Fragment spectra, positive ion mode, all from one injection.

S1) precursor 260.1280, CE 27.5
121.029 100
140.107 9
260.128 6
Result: The ion is C15H18NO3+. Estimated probability 0.98.

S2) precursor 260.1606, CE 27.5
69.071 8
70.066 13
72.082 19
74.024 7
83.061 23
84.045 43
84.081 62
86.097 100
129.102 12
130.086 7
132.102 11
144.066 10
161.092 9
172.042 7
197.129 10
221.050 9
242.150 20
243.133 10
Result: C11H22N3O4+; most likely C11H21N3O4 as [M+H]+. No structure assigned. Class: Carboxylic acids and derivatives. Estimated probability 0.98.
Candidates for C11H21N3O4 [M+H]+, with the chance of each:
  Gln-Ile, CCC(C)C(NC(=O)C(N)CCC(N)=O)C(=O)O: 0.32
  Gln-Leu, CC(C)CC(NC(=O)C(N)CCC(N)=O)C(=O)O: 0.04
  not listed: 0.64

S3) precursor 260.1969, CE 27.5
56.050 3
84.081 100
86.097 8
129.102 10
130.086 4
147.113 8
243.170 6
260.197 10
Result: H-Lys-Leu-OH, C12H25N3O3, [M+H]+, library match (level 2). SMILES CC(C)CC(NC(=O)C(N)CCCCN)C(=O)O Could also be Lysyl-Isoleucine (CCC(C)C(NC(=O)C(N)CCCCN)C(=O)O).

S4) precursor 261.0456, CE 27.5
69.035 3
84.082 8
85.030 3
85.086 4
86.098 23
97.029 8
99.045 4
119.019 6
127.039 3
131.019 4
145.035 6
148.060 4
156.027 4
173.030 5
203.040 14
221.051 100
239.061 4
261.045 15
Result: Unknown.

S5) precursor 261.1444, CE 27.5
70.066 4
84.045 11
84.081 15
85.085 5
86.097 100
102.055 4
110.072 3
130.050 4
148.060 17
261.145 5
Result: [M+H]+ of Leu-Glu (C11H20N2O5); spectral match. C(C(C)C)C(N)C(=O)NC(CCC(=O)O)C(=O)O A positional isomer or stereoisomer could give the same spectrum.

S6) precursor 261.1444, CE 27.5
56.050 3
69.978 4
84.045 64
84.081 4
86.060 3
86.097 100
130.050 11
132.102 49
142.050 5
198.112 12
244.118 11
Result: Neutral formula C11H20N2O5 ([M+H]+); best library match gamma-Glutamylleucine, SMILES C(N)(CCC(=O)NC(CC(C)C)C(=O)O)C(=O)O. No standard was run, so an isomer is possible. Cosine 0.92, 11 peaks.

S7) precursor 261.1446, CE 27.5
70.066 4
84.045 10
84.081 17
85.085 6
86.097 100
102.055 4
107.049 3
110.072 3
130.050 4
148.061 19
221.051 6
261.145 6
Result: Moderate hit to Leu-Glu, CC(C)CC(N)C(=O)NC(CCC(=O)O)C(=O)O; C11H20N2O5 as [M+H]+. The formula is firmer than the structure.

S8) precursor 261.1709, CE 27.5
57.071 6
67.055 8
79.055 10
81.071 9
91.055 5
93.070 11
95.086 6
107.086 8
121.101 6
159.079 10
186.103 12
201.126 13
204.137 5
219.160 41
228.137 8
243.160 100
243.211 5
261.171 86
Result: C14H21N4O+; most likely C14H20N4O as [M+H]+. No structure assigned. Estimated probability 0.79.

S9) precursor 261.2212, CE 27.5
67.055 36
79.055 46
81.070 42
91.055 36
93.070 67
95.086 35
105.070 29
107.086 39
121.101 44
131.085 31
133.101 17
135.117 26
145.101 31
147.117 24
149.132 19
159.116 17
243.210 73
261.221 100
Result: The ion is C18H29O+. Estimated probability 1.00.

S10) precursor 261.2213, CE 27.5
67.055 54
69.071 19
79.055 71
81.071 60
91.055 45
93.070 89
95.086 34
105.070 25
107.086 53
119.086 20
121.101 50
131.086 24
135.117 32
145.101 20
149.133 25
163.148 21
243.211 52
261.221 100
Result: The ion is C18H29O+. Estimated probability 1.00.

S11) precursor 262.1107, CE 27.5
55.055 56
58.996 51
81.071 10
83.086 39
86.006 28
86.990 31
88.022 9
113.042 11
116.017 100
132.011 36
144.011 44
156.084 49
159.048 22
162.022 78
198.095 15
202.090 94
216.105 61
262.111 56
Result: C11H20NO4S+; most likely C11H19NO4S as [M+H]+. No structure assigned. Estimated probability 0.89.

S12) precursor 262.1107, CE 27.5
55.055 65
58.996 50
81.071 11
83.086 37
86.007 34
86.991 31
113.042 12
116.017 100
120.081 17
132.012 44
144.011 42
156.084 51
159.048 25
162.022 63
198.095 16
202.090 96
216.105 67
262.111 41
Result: C11H20NO4S+; most likely C11H19NO4S as [M+H]+. No structure assigned. Class: Carboxylic acids and derivatives. Estimated probability 0.89.

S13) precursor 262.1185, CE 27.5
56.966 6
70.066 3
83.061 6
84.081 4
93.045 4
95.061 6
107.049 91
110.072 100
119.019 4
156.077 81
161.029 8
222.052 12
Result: C13H16N3O3+; most likely C13H15N3O3 as [M+H]+. No structure assigned. Class: Carboxylic acids and derivatives. Estimated probability 0.94.

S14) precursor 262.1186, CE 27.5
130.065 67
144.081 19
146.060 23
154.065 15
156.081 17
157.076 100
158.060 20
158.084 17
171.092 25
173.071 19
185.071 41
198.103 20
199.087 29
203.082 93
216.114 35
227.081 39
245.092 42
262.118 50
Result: C13H16N3O3+; most likely C13H15N3O3 as [M+H]+. No structure assigned. Estimated probability 0.97.

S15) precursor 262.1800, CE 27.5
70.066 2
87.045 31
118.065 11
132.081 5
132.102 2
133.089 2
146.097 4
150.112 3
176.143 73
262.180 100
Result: The ion is C16H24NO2+. Estimated probability 0.99.

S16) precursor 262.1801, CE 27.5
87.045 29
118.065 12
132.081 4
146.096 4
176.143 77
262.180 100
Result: The ion is C16H24NO2+. Estimated probability 0.99.

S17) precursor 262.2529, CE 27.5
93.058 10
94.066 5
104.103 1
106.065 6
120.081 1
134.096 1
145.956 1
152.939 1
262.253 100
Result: The ion is C18H32N+. Class: Pyridines and derivatives. Estimated probability 1.00.

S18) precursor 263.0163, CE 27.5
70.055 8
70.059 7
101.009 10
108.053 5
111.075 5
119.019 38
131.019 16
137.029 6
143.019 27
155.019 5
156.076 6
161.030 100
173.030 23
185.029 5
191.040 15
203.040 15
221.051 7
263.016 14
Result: Unassigned.

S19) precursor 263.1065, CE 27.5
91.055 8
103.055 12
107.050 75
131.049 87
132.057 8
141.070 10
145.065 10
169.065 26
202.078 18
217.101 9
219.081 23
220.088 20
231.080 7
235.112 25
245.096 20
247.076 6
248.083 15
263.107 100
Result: The ion is C18H15O2+. Estimated probability 1.00.

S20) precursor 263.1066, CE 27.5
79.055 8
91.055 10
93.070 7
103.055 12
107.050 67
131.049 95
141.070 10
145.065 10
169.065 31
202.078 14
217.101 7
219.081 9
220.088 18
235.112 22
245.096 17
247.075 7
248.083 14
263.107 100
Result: The ion is C18H15O2+. Estimated probability 1.00.

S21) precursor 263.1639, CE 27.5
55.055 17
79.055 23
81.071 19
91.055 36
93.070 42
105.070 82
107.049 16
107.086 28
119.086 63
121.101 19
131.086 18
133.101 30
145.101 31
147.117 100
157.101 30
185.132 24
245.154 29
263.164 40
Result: Level 4: C16H23O3+.

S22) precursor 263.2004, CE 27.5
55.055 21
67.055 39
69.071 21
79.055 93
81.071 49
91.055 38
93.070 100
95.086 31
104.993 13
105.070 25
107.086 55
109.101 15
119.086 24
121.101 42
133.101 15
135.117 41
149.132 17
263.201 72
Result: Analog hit: FA 18:4 | [M+H]+ | delta -14.0157 | -CH2. So [M+H]+ of C17H26O2. Reads as one CH2 fewer (demethylated form or lower homolog).

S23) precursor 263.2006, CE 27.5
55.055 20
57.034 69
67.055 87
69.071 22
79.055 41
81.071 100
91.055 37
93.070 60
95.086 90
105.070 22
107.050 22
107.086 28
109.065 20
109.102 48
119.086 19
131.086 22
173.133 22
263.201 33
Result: The ion is C17H27O2+. Estimated probability 1.00.

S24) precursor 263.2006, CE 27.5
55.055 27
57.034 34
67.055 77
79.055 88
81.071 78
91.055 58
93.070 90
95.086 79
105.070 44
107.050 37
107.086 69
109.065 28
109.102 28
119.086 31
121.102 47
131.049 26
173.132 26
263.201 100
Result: The ion is C17H27O2+. Estimated probability 1.00.

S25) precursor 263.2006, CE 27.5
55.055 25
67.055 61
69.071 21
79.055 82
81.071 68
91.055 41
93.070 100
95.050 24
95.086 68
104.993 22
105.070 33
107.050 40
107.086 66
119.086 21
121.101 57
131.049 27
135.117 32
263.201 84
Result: Level 3: related to FA 18:4, with -CH2 (-14.0157 Da). Formula C17H26O2, [M+H]+. Suggests one CH2 fewer (demethylated form or lower homolog). Treat the relationship as a lead only.

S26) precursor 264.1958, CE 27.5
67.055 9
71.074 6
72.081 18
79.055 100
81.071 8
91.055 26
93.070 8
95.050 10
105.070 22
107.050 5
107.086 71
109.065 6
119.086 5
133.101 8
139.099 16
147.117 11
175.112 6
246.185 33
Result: The ion is C16H26NO2+. Estimated probability 1.00.

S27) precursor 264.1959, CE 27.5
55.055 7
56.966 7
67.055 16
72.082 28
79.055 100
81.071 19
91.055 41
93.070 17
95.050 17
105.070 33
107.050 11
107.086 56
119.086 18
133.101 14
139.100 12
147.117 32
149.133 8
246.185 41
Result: The ion is C16H26NO2+. Estimated probability 1.00.

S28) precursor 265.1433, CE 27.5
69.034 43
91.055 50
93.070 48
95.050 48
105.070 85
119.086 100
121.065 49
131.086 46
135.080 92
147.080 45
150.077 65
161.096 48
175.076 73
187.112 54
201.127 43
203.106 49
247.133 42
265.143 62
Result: No annotation.

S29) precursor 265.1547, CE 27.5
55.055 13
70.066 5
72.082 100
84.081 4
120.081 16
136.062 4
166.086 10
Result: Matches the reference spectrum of Valylphenylalanine. Formula C14H20N2O3, ion [M+H]+, structure CC(C)C(N)C(=O)NC(Cc1ccccc1)C(=O)O. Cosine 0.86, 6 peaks.

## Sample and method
Study organism: Cucurbita moschata
Instrument: Q Exactive
Dataset: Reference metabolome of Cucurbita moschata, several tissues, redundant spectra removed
